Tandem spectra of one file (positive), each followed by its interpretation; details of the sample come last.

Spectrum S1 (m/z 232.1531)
[215.127/98 C11H19O4+ loss of NH3 | 200.028/10 | 197.116/13 C11H17O3+ loss of H2O + NH3 | 183.101/7 C10H15O3+ loss of CH7NO | 172.074/9 | 165.090/10 C10H13O2+ loss of CH9NO2 | 157.085/37 C8H13O3+ loss of C3H9NO | 155.106/64 C9H15O2+ loss of C2H7NO2 | 151.111/14 C10H15O+ loss of CH7NO3 | 133.101/16 C10H13+ loss of CH9NO4 | 129.090/100 C7H13O2+ | 123.080/10 C8H11O+ | 113.095/8 C7H13O+ | 109.100/4 C8H13+ | 101.096/12 C6H13O+ | 97.064/13 C6H9O+ | 95.085/16 C7H11+ | 81.069/6 C6H9+ | 69.070/5 C5H9+]
-> The ion is C11H22NO4+. Estimated probability 1.00. Elutes at 329 s.

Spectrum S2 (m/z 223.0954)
[223.095/28 precursor | 205.121/21 | 195.101/11 C11H15O3+ loss of CO | 191.069/14 C11H11O3+ loss of CH4O | 187.111/8 | 177.126/15 | 177.090/14 C11H13O2+ loss of CH2O2 | 163.111/18 | 163.074/69 C10H11O2+ loss of C2H4O2 | 159.116/10 | 149.095/15 C10H13O+ loss of C2H2O3 | 149.078/29 | 149.059/25 C9H9O2+ loss of C3H6O2 | 148.075/11 | 145.100/8 C11H13+ loss of CH2O4 | 135.080/100 C9H11O+ loss of C3H4O3 | 121.100/9 C9H13+ | 121.064/50 C8H9O+ | 107.085/14 C8H11+ | 106.073/19 | 105.069/18 C8H9+ | 93.069/8 C7H9+]
-> The ion is C12H15O4+. Estimated probability 1.00. Elutes at 329 s.

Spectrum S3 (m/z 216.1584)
[199.132/41 C11H19O3+ loss of NH3 | 181.121/100 C11H17O2+ loss of H2O + NH3 | 163.111/50 C11H15O+ loss of 2 H2O + NH3 | 145.100/21 C11H13+ loss of H9NO3 | 139.111/13 C9H15O+ loss of C2H7NO2 | 135.116/11 C10H15+ loss of CH7NO3 | 130.094/7 | 129.090/4 C7H13O2+ loss of C4H9NO | 123.080/14 C8H11O+ loss of C3H11NO2 | 121.100/69 C9H13+ loss of C2H9NO3 | 119.085/33 C9H11+ loss of C2H11NO3 | 105.069/5 C8H9+ | 97.064/16 C6H9O+]
-> C11H22NO3+; most likely C11H18O3 as [M+NH4]+. No structure assigned. Estimated probability 0.99. Elutes at 331 s.
Possible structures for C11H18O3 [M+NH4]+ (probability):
5-(6-oxoheptyl)oxolan-2-one, CC(=O)CCCCCC1CCC(=O)O1: 0.30
undecane-2,5,10-trione, CC(=O)CCCCC(=O)CCC(C)=O: 0.12
CC(=O)CCCCC1OC(=O)CC1C (in silico): 0.04
something else: 0.54

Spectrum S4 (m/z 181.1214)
[181.121/100 precursor | 163.111/39 C11H15O+ loss of H2O | 163.075/3 | 153.090/7 C9H13O2+ loss of C2H4 | 145.100/8 C11H13+ loss of 2 H2O | 139.075/6 C8H11O2+ loss of C3H6 | 135.116/6 C10H15+ loss of CH2O2 | 135.080/8 C9H11O+ loss of C2H6O | 125.096/7 C8H13O+ loss of C3H4O | 123.080/23 C8H11O+ loss of C3H6O | 121.101/15 C9H13+ loss of C2H4O2 | 121.064/22 C8H9O+ loss of C3H8O | 111.043/3 C6H7O2+ loss of C5H10 | 109.064/31 C7H9O+ loss of C4H8O | 107.085/23 C8H11+ loss of C3H6O2 | 107.049/41 C7H7O+ loss of C4H10O | 95.049/11 C6H7O+ loss of C5H10O | 93.069/10 C7H9+ loss of C4H8O2 | 79.054/5 C6H7+ | 69.033/5 C4H5O+ | 57.034/18 C3H5O+ | 55.018/3 C3H3O+]
-> C11H17O2+; most likely C11H16O2 as [M+H]+. No structure assigned. Estimated probability 0.88. Elutes at 326 s.

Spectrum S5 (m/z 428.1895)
[428.193/35 precursor | 411.164/56 | 393.151/100 C20H25O8+ loss of H2O + NH3 | 379.138/64 C19H23O8+ loss of CH7NO | 375.141/69 C20H23O7+ loss of 2 H2O + NH3 | 365.157/59 C19H25O7+ loss of CH5NO2 | 361.126/64 C19H21O7+ loss of CH9NO2 | 351.142/44 C18H23O7+ loss of C2H7NO2 | 347.147/52 C19H23O6+ loss of CH7NO3 | 343.115/28 C19H19O6+ loss of CH11NO3 | 333.131/72 C18H21O6+ loss of C2H9NO3 | 329.137/22 C19H21O5+ loss of CH9NO4 | 319.115/30 C17H19O6+ | 315.121/56 C18H19O5+ | 305.137/25 C17H21O5+ | 301.106/32 C17H17O5+ | 297.111/23 C18H17O4+ | 291.122/25 C16H19O5+ | 287.126/43 C17H19O4+ | 273.111/38 | 269.116/26 C17H17O3+ | 245.117/37 C15H17O3+]
-> C20H30NO9+; most likely C20H26O9 as [M+NH4]+. No structure assigned. Estimated probability 0.95. Elutes at 329 s.

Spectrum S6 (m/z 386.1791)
[369.151/31 | 351.179/12 | 351.142/54 C18H23O7+ loss of H2O + NH3 | 337.126/27 C17H21O7+ loss of CH7NO | 333.168/9 | 333.131/19 C18H21O6+ loss of 2 H2O + NH3 | 323.147/23 C17H23O6+ loss of CH5NO2 | 319.116/26 C17H19O6+ loss of CH9NO2 | 309.131/14 C16H21O6+ loss of C2H7NO2 | 305.137/19 C17H21O5+ loss of CH7NO3 | 301.106/9 C17H17O5+ loss of CH11NO3 | 291.121/31 C16H19O5+ loss of C2H9NO3 | 277.105/12 C15H17O5+ | 273.110/17 C16H17O4+ | 263.126/15 C15H19O4+ | 259.096/14 C15H15O4+ | 245.116/13 C15H17O3+ | 231.101/15 | 217.121/9 C14H17O2+ | 217.086/9 | 203.106/9 C13H15O2+ | 190.158/100 C13H20N+]
-> The ion is C18H28NO8+. Estimated probability 1.00. Elutes at 325 s.

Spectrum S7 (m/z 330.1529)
[313.162/32 | 313.126/95 C15H21O7+ loss of NH3 | 298.128/37 | 295.152/65 | 295.116/55 C15H19O6+ loss of H2O + NH3 | 281.101/100 C14H17O6+ loss of CH7NO | 277.141/31 | 267.121/42 C14H19O5+ loss of CH5NO2 | 263.090/44 C14H15O5+ loss of CH9NO2 | 253.106/72 C13H17O5+ loss of C2H7NO2 | 235.131/24 C14H19O3+ loss of CH5NO4 | 235.096/55 C13H15O4+ loss of C2H9NO3 | 231.064/33 C13H11O4+ loss of C2H13NO3 | 225.110/30 C12H17O4+ | 221.080/42 C12H13O4+ | 217.085/27 C13H13O3+ | 207.101/30 C12H15O3+ | 203.069/45 C12H11O3+ | 193.085/36 C11H13O3+ | 175.074/34 C11H11O2+ | 169.085/94 C9H13O3+ | 123.080/25 C8H11O+]
-> The ion is C15H24NO7+. Estimated probability 0.98. Elutes at 326 s.

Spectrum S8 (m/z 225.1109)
[225.110/16 precursor | 207.136/6 | 207.100/33 C12H15O3+ loss of H2O | 197.116/12 C11H17O3+ loss of CO | 193.085/8 C11H13O3+ loss of CH4O | 189.090/21 C12H13O2+ loss of 2 H2O | 179.106/100 C11H15O2+ loss of CH2O2 | 165.090/33 C10H13O2+ loss of C2H4O2 | 161.095/47 C11H13O+ loss of CH2O2 + H2O | 151.111/13 C10H15O+ loss of C2H2O3 | 151.075/6 C9H11O2+ loss of C3H6O2 | 147.080/20 C10H11O+ loss of C2H6O3 | 137.095/8 C9H13O+ loss of C3H4O3 | 137.059/5 C8H9O2+ loss of C4H8O2 | 133.100/14 C10H13+ loss of C2H4O4 | 123.080/9 C8H11O+ | 119.085/23 C9H11+ | 111.043/14 C6H7O2+ | 109.064/14 C7H9O+ | 107.085/10 C8H11+ | 105.069/12 C8H9+ | 93.069/5 C7H9+]
-> The ion is C12H17O4+. Estimated probability 1.00. Elutes at 330 s.

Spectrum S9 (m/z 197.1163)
[197.116/26 precursor | 179.106/47 C11H15O2+ loss of H2O | 165.090/47 C10H13O2+ loss of CH4O | 165.054/12 | 161.095/18 C11H13O+ loss of 2 H2O | 151.111/22 C10H15O+ loss of CH2O2 | 147.080/39 C10H11O+ loss of CH6O2 | 139.075/13 | 137.095/59 C9H13O+ loss of C2H4O2 | 137.059/23 C8H9O2+ loss of C3H8O | 133.100/23 C10H13+ loss of CH2O2 + H2O | 123.080/100 C8H11O+ loss of C3H6O2 | 119.085/30 C9H11+ loss of C2H6O3 | 109.101/19 C8H13+ loss of C3H4O3 | 109.064/30 C7H9O+ loss of C4H8O2 | 107.085/13 C8H11+ loss of C3H6O3 | 105.069/13 C8H9+ loss of C3H8O3 | 97.064/11 C6H9O+ | 95.085/20 C7H11+ | 93.069/15 C7H9+ | 91.054/12 C7H7+ | 55.018/11 C3H3O+]
-> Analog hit: Methyl jasmonate | CCC=CCC1C(=O)CCC1CC(=O)OC | [M+H]+ | delta -28.0313 | -C2H4. Ion C11H17O3+, neutral C11H16O3. The scaffold is a hypothesis. Elutes at 332 s.

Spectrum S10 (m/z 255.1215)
[223.095/89 C12H15O4+ loss of CH4O | 205.085/14 C12H13O3+ loss of CH6O2 | 195.101/10 C11H15O3+ loss of C2H4O2 | 191.069/19 C11H11O3+ loss of C2H8O2 | 181.085/39 C10H13O3+ loss of C3H6O2 | 177.090/5 C11H13O2+ loss of C2H6O3 | 163.074/24 C10H11O2+ loss of C3H8O3 | 149.059/100 C9H9O2+ | 135.080/7 C9H11O+ | 121.064/16 C8H9O+ | 107.049/15]
-> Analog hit: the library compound | COC(=O)CC(CC(=O)OC)c1ccc(OC)c(OC)c1 | [M+H]+ | delta -42.0106 | -C2H2O. Formula C13H18O5, [M+H]+. The formula is firmer than the structure. Elutes at 325 s.

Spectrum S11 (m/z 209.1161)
[209.116/19 precursor | 191.106/13 C12H15O2+ loss of H2O | 167.106/8 C10H15O2+ loss of C2H2O | 163.111/10 C11H15O+ loss of CH2O2 | 151.075/13 C9H11O2+ loss of C3H6O | 149.095/26 C10H13O+ loss of C2H4O2 | 149.059/9 C9H9O2+ loss of C3H8O | 145.100/6 C11H13+ loss of CH2O2 + H2O | 135.080/6 C9H11O+ loss of C3H6O2 | 121.100/25 C9H13+ loss of C3H4O3 | 121.064/8 C8H9O+ loss of C4H8O2 | 111.043/100 C6H7O2+ loss of C6H10O | 109.064/4 C7H9O+ | 107.085/6 C8H11+ | 93.069/5 C7H9+]
-> The ion is C12H17O3+. Estimated probability 1.00. Elutes at 329 s.

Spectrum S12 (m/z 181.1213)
[181.121/22 precursor | 163.111/31 C11H15O+ loss of H2O | 145.100/29 C11H13+ loss of 2 H2O | 139.111/15 C9H15O+ loss of C2H2O | 135.116/12 C10H15+ loss of CH2O2 | 135.080/6 C9H11O+ loss of C2H6O | 123.080/40 C8H11O+ loss of C3H6O | 121.100/100 C9H13+ loss of C2H4O2 | 121.064/9 C8H9O+ loss of C3H8O | 119.085/42 C9H11+ loss of C2H6O2 | 107.085/13 C8H11+ loss of C3H6O2 | 105.069/24 C8H9+ loss of C3H8O2 | 97.064/29 C6H9O+ loss of C5H8O | 95.085/5 C7H11+ loss of C4H6O2 | 93.069/20 C7H9+ loss of C4H8O2 | 91.054/5 C7H7+ loss of C4H10O2 | 81.069/6 C6H9+ | 79.054/13 C6H7+ | 67.054/5 C5H7+ | 61.028/9 C2H5O2+]
-> The ion is C11H17O2+. May be an in-source fragment. Estimated probability 1.00. Elutes at 331 s.

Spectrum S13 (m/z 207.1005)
[207.100/95 precursor | 189.090/51 C12H13O2+ loss of H2O | 179.106/100 C11H15O2+ loss of CO | 171.079/10 C12H11O+ loss of 2 H2O | 165.090/25 C10H13O2+ loss of C2H2O | 161.095/70 C11H13O+ loss of CH2O2 | 151.111/34 C10H15O+ loss of C2O2 | 147.116/9 | 147.080/45 C10H11O+ loss of C2H4O2 | 147.043/74 C9H7O2+ loss of C3H8O | 143.085/11 C11H11+ loss of CH2O2 + H2O | 137.095/13 C9H13O+ loss of C3H2O2 | 133.100/37 C10H13+ loss of C2H2O3 | 119.085/39 C9H11+ loss of C3H4O3 | 119.049/64 C8H7O+ loss of C4H8O2 | 111.043/11 C6H7O2+ loss of C6H8O | 109.064/15 C7H9O+ loss of C5H6O2 | 107.085/10 C8H11+ | 105.069/21 C8H9+ | 91.054/12 C7H7+ | 89.059/9 | 55.018/9 C3H3O+]
-> The ion is C12H15O3+. Estimated probability 1.00. Elutes at 332 s.

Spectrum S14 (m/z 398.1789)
[398.181/31 precursor | 381.190/23 | 381.150/81 | 366.156/24 | 363.179/50 | 363.141/100 C19H23O7+ loss of H2O + NH3 | 349.126/51 C18H21O7+ loss of CH7NO | 345.162/33 | 345.135/36 | 335.147/49 C18H23O6+ loss of CH5NO2 | 331.116/45 C18H19O6+ loss of CH9NO2 | 321.132/34 C17H21O6+ loss of C2H7NO2 | 317.173/25 | 317.137/40 C18H21O5+ loss of CH7NO3 | 303.121/64 C17H19O5+ loss of C2H9NO3 | 289.142/27 C17H21O4+ | 289.106/24 C16H17O5+ | 285.111/32 C17H17O4+ | 275.126/28 C16H19O4+ | 271.096/23 C16H15O4+ | 257.116/31 C16H17O3+ | 215.105/23 C14H15O2+]
-> C19H28NO8+; most likely C19H24O8 as [M+NH4]+. No structure assigned. Estimated probability 0.96. Elutes at 331 s.

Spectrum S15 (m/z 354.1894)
[354.190/100 precursor | 337.163/9 C18H25O6+ loss of NH3 | 322.164/8 C17H24NO5+ loss of CH4O | 322.127/10 | 319.152/9 C18H23O5+ loss of H2O + NH3 | 294.168/66 C16H24NO4+ loss of C2H4O2 | 262.142/19 C15H20NO3+ loss of C3H8O3 | 234.148/14 C14H20NO2+ | 230.116/9 | 205.121/8 C13H17O2+ | 203.106/12 C13H15O2+ | 202.121/16 C13H16NO+ | 175.111/10 C12H15O+ | 166.086/9 C9H12NO2+ | 161.095/7 C11H13O+ | 140.070/10 C7H10NO2+ | 138.091/7 C8H12NO+ | 119.085/7 C9H11+ | 102.054/6 C4H8NO2+ | 95.085/22 C7H11+ | 88.039/32 C3H6NO2+ | 80.048/15 C5H6N+]
-> C18H28NO6+; most likely C18H27NO6 as [M+H]+. No structure assigned. Estimated probability 0.94. Elutes at 327 s.
Possible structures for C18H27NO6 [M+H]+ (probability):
COC(=O)CC1C(C(C)=CC=CC(C)C(=O)OC)CNC1C(=O)OC (in silico): 0.14
something else: 0.86

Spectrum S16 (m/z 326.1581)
[326.158/39 precursor | 309.168/8 | 309.131/30 C16H21O6+ loss of NH3 | 308.149/11 | 294.132/100 C15H20NO5+ loss of CH4O | 294.098/8 | 291.157/8 | 291.121/22 C16H19O5+ loss of H2O + NH3 | 277.105/10 C15H17O5+ loss of CH7NO | 266.137/46 C14H20NO4+ loss of C2H4O2 | 263.126/11 C15H19O4+ loss of CH5NO2 | 262.106/17 C14H16NO4+ loss of C2H8O2 | 252.122/16 C13H18NO4+ loss of C3H6O2 | 248.127/11 C14H18NO3+ loss of C2H6O3 | 234.111/17 C13H16NO3+ loss of C3H8O3 | 234.076/7 | 231.100/8 C14H15O3+ loss of C2H9NO3 | 222.111/20 C12H16NO3+ | 182.080/27 C9H12NO3+ | 167.106/8 C10H15O2+ | 108.044/11 C6H6NO+ | 59.049/8 C3H7O+]
-> The ion is C16H24NO6+. Estimated probability 1.00. Elutes at 327 s.

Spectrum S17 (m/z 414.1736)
[397.143/77 | 382.148/33 C18H24NO8+ loss of CH4O | 379.174/73 | 379.136/100 C19H23O8+ loss of H2O + NH3 | 365.121/64 C18H21O8+ loss of CH7NO | 361.164/49 | 351.142/59 C18H23O7+ loss of CH5NO2 | 347.146/47 | 347.110/53 C18H19O7+ loss of CH9NO2 | 337.126/47 C17H21O7+ loss of C2H7NO2 | 333.164/37 | 333.133/38 | 319.152/38 C18H23O5+ loss of CH5NO4 | 319.116/69 C17H19O6+ loss of C2H9NO3 | 305.101/37 C16H17O6+ | 301.106/39 C17H17O5+ | 291.121/34 C16H19O5+ | 287.090/34 C16H15O5+ | 273.111/43 C16H17O4+ | 259.097/36 | 131.069/34 C6H11O3+ | 117.054/39 C5H9O3+]
-> The ion is C19H28NO9+. Estimated probability 1.00. Elutes at 327 s.

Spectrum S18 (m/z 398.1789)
[398.179/40 precursor | 381.151/91 | 366.156/30 | 363.179/34 | 363.141/100 C19H23O7+ loss of H2O + NH3 | 349.126/52 C18H21O7+ loss of CH7NO | 348.143/20 C18H22NO6+ loss of CH6O2 | 345.168/29 | 345.130/43 | 335.147/48 C18H23O6+ loss of CH5NO2 | 331.115/34 C18H19O6+ loss of CH9NO2 | 321.131/38 C17H21O6+ loss of C2H7NO2 | 317.137/35 C18H21O5+ loss of CH7NO3 | 303.121/53 C17H19O5+ loss of C2H9NO3 | 289.141/25 C17H21O4+ | 285.110/28 C17H17O4+ | 275.126/29 C16H19O4+ | 271.095/20 C16H15O4+ | 261.111/23 C15H17O4+ | 257.116/37 C16H17O3+ | 243.101/24 | 215.105/22 C14H15O2+]
-> The ion is C19H28NO8+. Estimated probability 1.00. Elutes at 325 s.

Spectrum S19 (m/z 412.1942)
[395.171/76 | 395.129/21 | 380.128/26 | 377.158/100 C20H25O7+ loss of H2O + NH3 | 363.143/41 | 359.147/41 C20H23O6+ loss of 2 H2O + NH3 | 352.135/19 | 349.164/34 C19H25O6+ loss of CH5NO2 | 349.126/23 C18H21O7+ loss of C2H9NO | 345.132/41 C19H21O6+ loss of CH9NO2 | 335.146/23 C18H23O6+ loss of C2H7NO2 | 335.114/19 | 331.153/37 C19H23O5+ loss of CH7NO3 | 327.121/19 C19H19O5+ loss of CH11NO3 | 317.137/43 C18H21O5+ loss of C2H9NO3 | 303.158/19 C18H23O4+ | 303.122/23 C17H19O5+ | 299.126/34 C18H19O4+ | 289.142/21 C17H21O4+ | 271.131/28 C17H19O3+ | 257.117/21 | 229.121/20 C15H17O2+]
-> C20H30NO8+; most likely C20H26O8 as [M+NH4]+. No structure assigned. Estimated probability 0.97. Elutes at 333 s.

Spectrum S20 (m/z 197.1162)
[197.116/15 precursor | 179.106/11 C11H15O2+ loss of H2O | 165.090/100 C10H13O2+ loss of CH4O | 151.111/8 C10H15O+ loss of CH2O2 | 147.080/10 C10H11O+ loss of CH6O2 | 137.095/37 C9H13O+ loss of C2H4O2 | 137.059/12 C8H9O2+ loss of C3H8O | 135.116/33 | 133.100/11 C10H13+ loss of CH2O2 + H2O | 123.080/61 C8H11O+ loss of C3H6O2 | 119.085/12 C9H11+ loss of C2H6O3 | 109.101/12 C8H13+ loss of C3H4O3 | 109.064/20 C7H9O+ loss of C4H8O2 | 107.085/21 C8H11+ loss of C3H6O3 | 105.069/7 C8H9+ loss of C3H8O3 | 95.085/8 C7H11+ | 93.069/22 C7H9+ | 91.054/8 C7H7+ | 81.069/7 C6H9+ | 79.054/6 C6H7+ | 59.049/6 | 57.033/20 C3H5O+]
-> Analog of Methyl jasmonate (CCC=CCC1C(=O)CCC1CC(=O)OC); mass difference -28.0313, -C2H4. Formula C11H16O3, [M+H]+. The link is tentative. Elutes at 326 s.

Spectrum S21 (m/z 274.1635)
[257.137/19 C13H21O5+ loss of NH3 | 243.121/33 C12H19O5+ loss of CH5N | 239.126/8 C13H19O4+ loss of H2O + NH3 | 225.111/57 C12H17O4+ loss of CH7NO | 207.100/45 C12H15O3+ loss of CH9NO2 | 200.127/22 C10H18NO3+ loss of C3H6O2 | 197.116/10 C11H17O3+ loss of C2H7NO2 | 189.090/14 C12H13O2+ loss of CH11NO3 | 179.106/100 C11H15O2+ loss of C2H9NO3 | 168.101/30 C9H14NO2+ | 161.095/29 C11H13O+ | 147.079/5 C10H11O+ | 140.106/7 | 133.100/6 C10H13+ | 119.085/12 C9H11+ | 111.043/6 C6H7O2+ | 107.085/6 C8H11+ | 99.044/53 C5H7O2+ | 85.028/8 C4H5O2+ | 79.054/4 C6H7+]
-> The ion is C13H24NO5+. Estimated probability 1.00. Elutes at 329 s.

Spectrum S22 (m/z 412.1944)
[412.198/22 precursor | 395.171/73 | 395.129/23 | 380.127/23 | 377.158/100 C20H25O7+ loss of H2O + NH3 | 377.119/21 | 363.142/39 C19H23O7+ loss of CH7NO | 359.146/44 C20H23O6+ loss of 2 H2O + NH3 | 349.163/39 C19H25O6+ loss of CH5NO2 | 349.126/17 C18H21O7+ loss of C2H9NO | 345.132/30 C19H21O6+ loss of CH9NO2 | 335.147/28 C18H23O6+ loss of C2H7NO2 | 331.152/40 C19H23O5+ loss of CH7NO3 | 327.121/17 C19H19O5+ loss of CH11NO3 | 317.137/43 C18H21O5+ loss of C2H9NO3 | 313.142/19 C19H21O4+ loss of CH9NO4 | 303.158/17 C18H23O4+ | 303.122/22 C17H19O5+ | 299.127/35 C18H19O4+ | 289.142/19 C17H21O4+ | 271.131/28 C17H19O3+ | 215.105/18 C14H15O2+]
-> C20H30NO8+; most likely C20H26O8 as [M+NH4]+. No structure assigned. Estimated probability 0.97. Elutes at 327 s.

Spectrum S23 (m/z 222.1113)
[222.111/34 precursor | 208.096/5 C11H14NO3+ loss of CH2 | 190.085/12 C11H12NO2+ loss of CH4O | 148.075/100 C9H10NO+ loss of C3H6O2 | 122.096/9 C8H12N+ | 105.069/78 C8H9+]
-> The ion is C12H16NO3+. Class: Fatty Acyls. Estimated probability 1.00. Elutes at 328 s.

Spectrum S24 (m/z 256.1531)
[239.126/55 C13H19O4+ loss of NH3 | 224.127/7 C12H18NO3+ loss of CH4O | 224.098/8 | 221.116/15 C13H17O3+ loss of H2O + NH3 | 193.121/34 C12H17O2+ loss of CH5NO2 | 136.083/4 | 121.100/10 C9H13+ | 113.059/5 C6H9O2+ | 111.080/50 C7H11O+ | 111.043/100 C6H7O2+ | 109.064/9 C7H9O+]
-> The ion is C13H22NO4+. Estimated probability 1.00. Elutes at 328 s.

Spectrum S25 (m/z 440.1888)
[423.160/72 | 408.168/24 | 405.191/19 | 405.150/88 | 391.136/46 C20H23O8+ loss of CH7NO | 387.187/28 C18H29NO8+• | 387.135/31 | 377.158/41 C20H25O7+ loss of CH5NO2 | 373.126/41 C20H21O7+ loss of CH9NO2 | 363.142/30 C19H23O7+ loss of C2H7NO2 | 359.147/32 C20H23O6+ loss of CH7NO3 | 345.132/39 C19H21O6+ loss of C2H9NO3 | 331.115/22 C18H19O6+ | 327.120/31 C19H19O5+ | 317.137/24 C18H21O5+ | 299.126/27 C18H19O4+ | 271.132/23 C17H19O3+ | 163.059/25 C6H11O5+ | 131.033/36 C5H7O4+ | 113.023/47 C5H5O3+ | 111.044/18 C6H7O2+ | 103.038/100 C4H7O3+]
-> The ion is C21H30NO9+. Estimated probability 0.97. Elutes at 326 s.

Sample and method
Listed for the study as a whole: environmental samples, Synechococcus
Acquired on: Q Exactive Plus
Preparation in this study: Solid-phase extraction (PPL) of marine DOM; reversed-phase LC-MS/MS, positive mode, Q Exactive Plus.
Sample: method: positive mode MS2, Q Exactive Plus; material: marine dissolved organic matter mixed with algal extract
Title: DOM Inter-Laboratory-LCMS-2021-Lab030
Keywords: DOM, Interlab study
